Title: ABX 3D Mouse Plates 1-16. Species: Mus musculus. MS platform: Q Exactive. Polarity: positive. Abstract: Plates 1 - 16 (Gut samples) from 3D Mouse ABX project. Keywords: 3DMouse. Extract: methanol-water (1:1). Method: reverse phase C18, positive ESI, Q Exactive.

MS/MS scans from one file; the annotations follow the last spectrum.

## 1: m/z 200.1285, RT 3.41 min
55.055|37.1 = C4H7+ (C6H11NO3 lost); 67.055|5.9 = C5H7+ (C5H11NO3 lost); 69.034|7.3 = C4H5O+ (C6H13NO2 lost); 69.070|7.5 = C5H9+ (C5H9NO3 lost); 76.040|100.0 = C2H6NO2+ (C8H12O lost); 79.055|5.0 = C6H7+ (C4H11NO3 lost); 81.070|7.0 = C6H9+ (C4H9NO3 lost); 83.086|29.3 = C6H11+ (C4H7NO3 lost); 97.101|82.1 = C7H13+ (C3H5NO3 lost); 107.086|7.8 = C8H11+ (C2H7NO3 lost); 125.096|52.9 = C8H13O+ (C2H5NO2 lost); 154.123|9.3 = C9H16NO+ (CH2O2 lost); 200.128|37.0 = precursor
## 2: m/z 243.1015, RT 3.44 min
70.066|3.7; 86.097|3.3; 143.086|8.8 = C11H11+ (C4H4O3 lost); 153.071|4.2 = C12H9+ (C3H6O3 lost); 165.070|16.2 = C13H9+ (C2H6O3 lost); 166.078|64.3 = C13H10+•; 171.118|11.5 = C13H15+ (C2O3 lost); 172.088|3.4; 179.086|3.2 = C14H11+ (CH2O2 + H2O lost); 181.102|49.9 = C14H13+ (CH2O3 lost); 182.073|3.4; 183.081|3.6 = C13H11O+ (C2H4O2 lost); 184.088|3.5; 199.112|37.9 = C14H15O+ (CO2 lost); 204.081|3.4; 215.107|3.6 = C14H15O2+ (CO lost); 225.091|34.3 = C15H13O2+ (H2O lost); 243.103|100.0 = precursor
## 3: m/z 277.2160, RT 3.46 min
67.055|24.7 = C5H7+; 69.070|7.7 = C5H9+; 79.055|26.8 = C6H7+ (C12H22O2 lost); 81.070|39.8 = C6H9+ (C12H20O2 lost); 86.097|8.4; 91.054|10.5 = C7H7+ (C11H22O2 lost); 93.070|43.0 = C7H9+ (C11H20O2 lost); 95.086|33.7 = C7H11+ (C11H18O2 lost); 105.070|8.3 = C8H9+ (C10H20O2 lost); 107.086|31.5 = C8H11+ (C10H18O2 lost); 109.101|10.0 = C8H13+ (C10H16O2 lost); 121.102|57.2 = C9H13+ (C9H16O2 lost); 133.101|11.0 = C10H13+ (C8H16O2 lost); 135.117|68.8 = C10H15+ (C8H14O2 lost); 149.133|28.1 = C11H17+ (C7H12O2 lost); 161.133|8.5 = C12H17+ (C6H12O2 lost); 259.208|12.7; 277.217|100.0 = precursor
## 4: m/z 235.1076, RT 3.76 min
67.055|3.8; 68.912|3.8; 81.070|4.9 = C6H9+ (C6H6N2O3 lost); 105.070|4.1 = C8H9+ (C4H6N2O3 lost); 107.086|4.6 = C8H11+ (C4H4N2O3 lost); 113.967|4.1; 115.054|4.1 = C9H7+ (C3H8N2O3 lost); 119.086|5.0 = C9H11+ (C3H4N2O3 lost); 130.066|3.9; 131.086|3.8; 133.101|5.5 = C10H13+ (C2H2N2O3 lost); 150.092|100.0 = C9H12NO+ (C3H3NO2 lost); 157.104|4.8; 161.096|3.9; 178.087|93.6 = C10H12NO2+ (C2H3NO lost); 179.108|6.5 = C11H15O2+ (CN2O lost); 189.103|87.8 = C11H13N2O+ (CH2O2 lost); 235.108|45.6 = precursor
## 5: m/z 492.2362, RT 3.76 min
70.065|16.9 = C4H8N+; 72.081|7.2 = C4H10N+; 86.096|17.7 = C5H12N+; 116.071|57.5 = C5H10NO2+; 120.081|100.0 = C8H10N+; 204.087|3.7
## 6: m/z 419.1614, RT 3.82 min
70.066|0.6 = C4H8N+; 72.081|1.0 = C4H10N+; 86.097|1.2 = C5H12N+; 289.098|11.6 = C13H18N2NaO2S+ (C6H10O3 lost); 289.131|0.6; 317.093|1.7 = C14H18N2NaO3S+ (C5H10O2 lost); 345.089|3.1 = C15H18N2NaO4S+ (C4H10O lost); 401.152|3.6 = C19H26N2NaO4S+ (H2O lost); 419.162|100.0 = precursor
## 7: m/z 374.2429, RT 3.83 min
69.070|4.1 = C5H9+; 70.066|4.5 = C4H8N+; 81.070|3.2; 86.097|100.0 = C5H12N+; 95.085|3.1; 120.081|68.6 = C8H10N+; 159.116|4.5; 169.135|3.0; 233.165|66.7 = C14H21N2O+ (C7H11NO2 lost); 234.169|3.6; 261.161|15.1 = C15H21N2O2+ (C6H11NO lost); 306.294|3.0
## 8: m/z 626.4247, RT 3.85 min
70.066|55.5 = C4H8N+; 72.081|35.9 = C4H10N+; 84.045|8.3 = C4H6NO+; 86.097|100.0 = C5H12N+; 110.071|9.7 = C5H8N3+; 115.087|37.5 = C5H11N2O+; 120.081|22.0 = C8H10N+; 157.134|11.7 = C8H17N2O+; 185.129|11.6 = C9H17N2O2+; 198.124|10.8 = C9H16N3O2+; 199.181|27.2 = C11H23N2O+; 216.134|17.5 = C9H18N3O3+; 227.176|28.1 = C12H23N2O2+; 273.166|8.5 = C10H21N6O3+; 298.213|26.7 = C15H28N3O3+; 329.217|6.7; 331.207|9.4 = C24H27O+; 626.426|38.1 = precursor
## 9: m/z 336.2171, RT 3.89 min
60.081|4.7 = C3H10N+; 81.070|5.1 = C6H9+; 85.029|100.0 = C4H5O2+; 93.070|3.0; 95.085|5.2 = C7H11+; 105.070|3.7; 109.102|3.4; 119.086|3.9; 146.060|3.7; 147.117|21.0 = C11H15+ (C8H15NO4 lost); 157.050|3.1; 165.091|49.9 = C10H13O2+ (C9H17NO2 lost); 175.112|4.6 = C12H15O+ (C7H15NO3 lost); 227.143|3.4; 261.148|5.1 = C16H21O3+ (C3H9NO lost); 277.143|5.4 = C16H21O4+ (C3H9N lost); 336.217|32.8 = precursor
## 10: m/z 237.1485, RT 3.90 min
95.086|3.3; 135.081|58.0 = C9H11O+ (C5H10O2 lost); 177.128|15.1 = C12H17O+ (C2H4O2 lost); 181.086|100.0 = C10H13O3+ (C4H8 lost); 182.090|4.4; 191.143|7.2 = C13H19O+ (CH2O2 lost); 237.148|27.4 = precursor
## 11: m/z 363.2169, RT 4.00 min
86.097|11.2; 93.070|12.3 = C7H9+; 97.065|12.7 = C6H9O+; 107.086|16.7 = C8H11+; 109.065|12.2 = C7H9O+; 121.065|49.4 = C8H9O+; 123.081|35.9 = C8H11O+; 131.086|13.1 = C10H11+; 159.117|25.0 = C12H15+; 185.133|13.7 = C14H17+ (C7H14O5 lost); 231.140|21.1; 232.142|12.5; 281.190|33.0 = C20H25O+ (CH6O4 lost); 299.201|32.1 = C20H27O2+ (CH2O2 + H2O lost); 309.186|34.8 = C21H25O2+ (3 H2O lost); 327.196|15.2 = C21H27O3+ (2 H2O lost); 345.207|38.7 = C21H29O4+ (H2O lost); 363.218|100.0 = precursor
## 12: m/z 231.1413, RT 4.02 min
55.055|10.6 = C4H7+ (C8H16O2S lost); 57.070|7.0 = C4H9+ (C8H14O2S lost); 61.011|41.9 = C2H5S+ (C10H18O2 lost); 69.070|84.5 = C5H9+ (C7H14O2S lost); 81.070|28.6 = C6H9+ (C6H14O2S lost); 83.049|7.5 = C5H7O+ (C7H16OS lost); 83.086|19.3 = C6H11+ (C6H12O2S lost); 93.070|42.2 = C7H9+ (C5H14O2S lost); 95.086|27.8 = C7H11+ (C5H12O2S lost); 97.065|37.7 = C6H9O+ (C6H14OS lost); 107.086|24.1 = C8H11+ (C4H12O2S lost); 109.101|11.3 = C8H13+ (C4H10O2S lost); 121.101|7.2 = C9H13+ (C3H10O2S lost); 135.117|100.0 = C10H15+ (C2H8O2S lost); 153.127|63.0 = C10H17O+ (C2H6OS lost); 185.132|7.2; 226.956|7.8; 231.139|30.5
## 13: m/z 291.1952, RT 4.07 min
67.055|6.8 = C5H7+; 81.070|16.4 = C6H9+; 93.070|14.3 = C7H9+ (C11H18O3 lost); 95.086|5.4 = C7H11+ (C11H16O3 lost); 107.049|5.4 = C7H7O+ (C11H20O2 lost); 107.086|13.0 = C8H11+ (C10H16O3 lost); 125.097|4.4 = C8H13O+ (C10H14O2 lost); 133.101|5.2 = C10H13+ (C8H14O3 lost); 135.080|5.8 = C9H11O+ (C9H16O2 lost); 145.101|5.5 = C11H13+ (C7H14O3 lost); 161.097|6.5 = C11H13O+ (C7H14O2 lost); 163.112|5.0 = C11H15O+ (C7H12O2 lost); 165.091|7.5 = C10H13O2+ (C8H14O lost); 166.086|5.9; 177.055|22.5 = C10H9O3+ (C8H18 lost); 217.162|4.7; 273.186|30.4 = C18H25O2+ (H2O lost); 291.195|100.0 = precursor
## 14: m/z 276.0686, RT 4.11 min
105.070|9.1 = C8H9+ (C6H5NO3S lost); 133.101|9.3; 199.022|7.1 = C12H7OS+ (C2H7NO2 lost); 200.029|66.0 = C12H8OS+•; 201.035|8.0; 202.009|16.5 = C11H6O2S+•; 202.032|32.7 = C11H8NOS+ (C3H6O2 lost); 202.086|8.6 = C12H12NO2+ (C2H2OS lost); 216.024|19.4 = C12H8O2S+•; 216.048|25.2 = C12H10NOS+ (C2H4O2 lost); 217.032|100.0 = C12H9O2S+ (C2H5NO lost); 218.039|19.9; 231.048|78.6 = C13H11O2S+ (CH3NO lost); 232.052|7.3; 244.043|59.2 = C13H10NO2S+ (CH4O lost); 245.049|7.7; 259.043|31.7 = C14H11O3S+ (NH3 lost); 276.069|49.5 = precursor
## 15: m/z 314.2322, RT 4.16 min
60.081|4.7 = C3H10N+; 69.070|5.4; 85.029|100.0 = C4H5O2+; 153.128|9.1 = C10H17O+ (C7H15NO3 lost); 157.050|5.3; 171.139|3.0; 255.159|20.1 = C14H23O4+ (C3H9N lost); 314.233|39.8 = precursor
## 16: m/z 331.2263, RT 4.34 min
81.070|15.5 = C6H9+; 83.086|11.3 = C6H11+; 95.086|17.8 = C7H11+; 109.102|42.4 = C8H13+; 135.117|17.2 = C10H15+ (C11H16O3 lost); 147.117|21.6 = C11H15+ (C10H16O3 lost); 159.117|16.6 = C12H15+ (C9H16O3 lost); 161.133|15.9 = C12H17+ (C9H14O3 lost); 173.133|14.4 = C13H17+ (C8H14O3 lost); 222.784|11.2; 228.048|49.0; 235.133|11.1 = C14H19O3+ (C7H12 lost); 255.212|88.8 = C19H27+ (C2H4O3 lost); 256.219|100.0 = C19H28+•; 270.053|17.6; 315.051|67.8; 316.058|18.0; 331.227|70.2 = precursor
## 17: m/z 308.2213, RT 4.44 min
69.070|4.4 = C5H9+; 79.055|7.4 = C6H7+; 81.070|11.3 = C6H9+; 86.097|100.0 = C5H12N+; 93.070|26.3 = C7H9+; 95.086|9.1 = C7H11+; 105.070|4.3 = C8H9+; 107.086|14.3 = C8H11+; 121.101|5.5 = C9H13+ (C9H17NO3 lost); 132.102|86.3 = C6H14NO2+ (C12H16O lost); 133.101|24.0 = C10H13+ (C8H17NO3 lost); 135.080|5.8 = C9H11O+ (C9H19NO2 lost); 135.117|40.3 = C10H15+ (C8H15NO3 lost); 149.133|24.6 = C11H17+ (C7H13NO3 lost); 159.117|6.9 = C12H15+ (C6H15NO3 lost); 177.128|28.7 = C12H17O+ (C6H13NO2 lost); 262.217|21.0 = C17H28NO+ (CH2O2 lost); 308.221|42.7 = precursor
## 18: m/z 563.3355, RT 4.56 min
60.081|21.8 = C3H10N+; 67.054|5.9 = C5H7+; 81.070|9.2 = C6H9+; 85.029|70.3 = C4H5O2+; 86.097|17.6 = C5H12N+; 93.070|6.0 = C7H9+; 107.086|6.7 = C8H11+; 120.081|6.7 = C8H10N+; 121.101|25.8 = C9H13+; 126.022|60.2 = C2H8NO3S+; 135.117|15.3 = C10H15+; 144.102|23.8 = C7H14NO2+; 225.161|6.0 = C12H21N2O2+; 277.216|20.4 = C18H29O2+; 437.338|16.0 = C25H45N2O4+ (C2H6O4S lost); 438.322|50.5 = C25H44NO5+ (C2H7NO3S lost); 439.326|6.8; 563.340|100.0 = precursor
## 19: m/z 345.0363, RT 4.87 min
58.995|5.6 = C2H3S+; 59.987|2.3; 69.933|2.6; 72.081|3.1; 95.086|4.8; 114.043|2.5; 135.117|4.3; 241.044|26.4 = C13H9N2OS+ (C3H4O2S lost); 241.237|16.5; 256.156|3.0; 258.005|44.4 = C13H8NOS2+ (C3H5NO2 lost); 299.031|66.3 = C15H11N2OS2+ (CH2O2 lost); 300.037|3.7; 303.266|3.4; 309.296|4.1; 313.107|12.0; 326.324|4.4; 345.037|100.0 = precursor
## 20: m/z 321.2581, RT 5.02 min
81.070|3.9 = C6H9+; 93.070|2.8 = C7H9+; 93.862|2.1; 95.086|4.5 = C7H11+; 105.070|4.1 = C8H9+; 121.101|3.5 = C9H13+; 145.101|2.3 = C11H13+ (C13H20 lost); 159.117|10.7 = C12H15+ (C12H18 lost); 185.133|3.3 = C14H17+ (C10H16 lost); 211.148|3.1 = C16H19+ (C8H14 lost); 213.163|2.6 = C16H21+ (C8H12 lost); 225.165|3.0 = C17H21+ (C7H12 lost); 239.177|2.7; 265.195|10.5 = C20H25+ (C4H8 lost); 279.212|3.3 = C21H27+ (C3H6 lost); 321.259|100.0 = precursor
## 21: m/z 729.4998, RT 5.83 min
59.050|100.0 = C3H7O+; 70.065|5.1; 86.097|6.5; 99.901|3.4; 103.075|7.7 = C5H11O2+; 117.091|15.0 = C6H13O2+; 131.071|71.0 = C6H11O3+; 225.792|3.9; 476.545|4.3
## 22: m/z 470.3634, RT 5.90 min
81.070|14.7 = C6H9+; 86.097|78.5 = C5H12N+; 107.086|8.3 = C8H11+; 132.102|100.0 = C6H14NO2+; 133.102|7.4 = C10H13+; 149.133|7.4 = C11H17+; 159.117|6.7 = C12H15+; 161.133|6.8 = C12H17+; 211.149|6.4 = C16H19+; 214.145|8.9 = C11H20NO3+; 215.180|6.5 = C16H23+; 229.196|6.2 = C17H25+; 239.181|6.2 = C18H23+; 321.259|29.2 = C24H33+ (C6H15NO3 lost); 339.269|33.7 = C24H35O+ (C6H13NO2 lost); 411.202|8.1; 429.209|32.6; 470.364|51.7 = precursor
## 23: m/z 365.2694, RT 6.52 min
94.883|3.6; 95.086|4.9 = C7H11+; 123.044|100.0 = C7H7O2+; 142.892|3.9; 334.206|4.2; 343.159|6.0; 347.260|36.4 = C22H35O3+ (H2O lost)
## 24: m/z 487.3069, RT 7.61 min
79.872|5.0; 93.071|5.2 = C7H9+; 95.086|11.2 = C7H11+; 193.974|5.1; 197.081|100.0 = C10H13O4+; 237.113|11.6 = C13H17O4+; 336.105|6.0; 409.057|5.9

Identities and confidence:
1 (200.1285): Level 3: related to the [M+H-H2O]+ ion of 3-hydroxynonanoyl glycine, CCCCCCC(O)CC(=O)NCC(=O)O, with -CH2 (-14.0157 Da). That gives C10H18NO3+. The scaffold is a hypothesis.
2 (243.1015): The ion is C15H15O3+. Likely class: Benzene and substituted derivatives.
3 (277.2160): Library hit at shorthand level: FA 18:3;O | C18H30O3 | [M+H-H2O]+. Only the carbons, unsaturation and extra oxygens of the chain are known. Class: fatty acid.
4 (235.1076): C12H15N2O3+; most likely C12H14N2O3 as [M+H]+. No structure assigned. Likely class: Carboxylic acids and derivatives.
Chance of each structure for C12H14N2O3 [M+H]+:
C=CCCc1ccc(C(=O)NCC(=O)O)nc1 (in silico), p=15%
none of these, p=85%
5 (492.2362): The ion is C24H34N3O8+. Likely class: Carboxylic acids and derivatives.
6 (419.1614): C19H28N2NaO5S+; most likely C19H28N2O5S as [M+Na]+. No structure assigned.
Chance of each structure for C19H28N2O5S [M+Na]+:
CC(C)(CO)C(O)C(=O)NCCC(=O)NCCSC(=O)Cc1ccccc1 (in silico), p=21%
none of these, p=79%
7 (374.2429): The ion is C21H32N3O3+.
8 (626.4247): C30H56N7O7+; most likely C30H55N7O7 as [M+H]+. No structure assigned. Likely class: Carboxylic acids and derivatives.
9 (336.2171): The ion is C19H30NO4+. Likely class: Fatty Acyls.
10 (237.1485): The ion is C14H21O3+.
11 (363.2169): Formula only (level 4): ion C21H31O5+; adduct uncertain.
12 (231.1413): The ion is C12H23O2S+.
13 (291.1952): The ion is C18H27O3+.
14 (276.0686): The ion is C14H14NO3S+.
15 (314.2322): C17H32NO4, seen as [M]+: CAR 10:1.
16 (331.2263): The ion is C21H31O3+. Likely class: Steroids and steroid derivatives.
17 (308.2213): The ion is C18H30NO3+. Likely class: Carboxylic acids and derivatives.
Chance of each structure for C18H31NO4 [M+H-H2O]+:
N-[[3-Hydroxy-2-(2-pentenyl)cyclopentyl]acetyl]isoleucine, CCC=CCC1C(O)CCC1CC(=O)NC(C(=O)O)C(C)CC, p=20%
none of these, p=80%
18 (563.3355): C27H51N2O8S+; most likely C27H50N2O8S as [M+H]+. No structure assigned.
Chance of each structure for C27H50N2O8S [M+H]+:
C[N+](C)(C)CC(CC(=O)[O-])OC(=O)CCCCCCCC=CCCCCCCCC(=O)NCCS(=O)(=O)O (in silico), p=19%
none of these, p=81%
19 (345.0363): C16H13N2O3S2+; most likely C16H12N2O3S2 as [M+H]+. No structure assigned.
Chance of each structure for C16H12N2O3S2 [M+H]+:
O=C(O)C1CSC(C2=NC3=CC(C=c4cc(O)ccc4=C3)S2)=N1, p=12%
COc1ccc2c(ccc3nc(C4=NC(C(=O)O)CS4)sc32)c1 (in silico), p=10%
O=C(O)C1CSC(c2cc(O)c3c(c2)Sc2ccccc2N3)=N1 (in silico), p=3%
none of these, p=75%
20 (321.2581): Ion formula probably C24H33+.
21 (729.4998): The ion is C36H73O14+. Another ion of the same compound would help confirm this.
22 (470.3634): The ion is C30H48NO3+. Likely class: Steroids and steroid derivatives.
23 (365.2694): C22H37O4+; most likely C22H36O4 as [M+H]+. No structure assigned.
24 (487.3069): The ion is C29H43O6+.
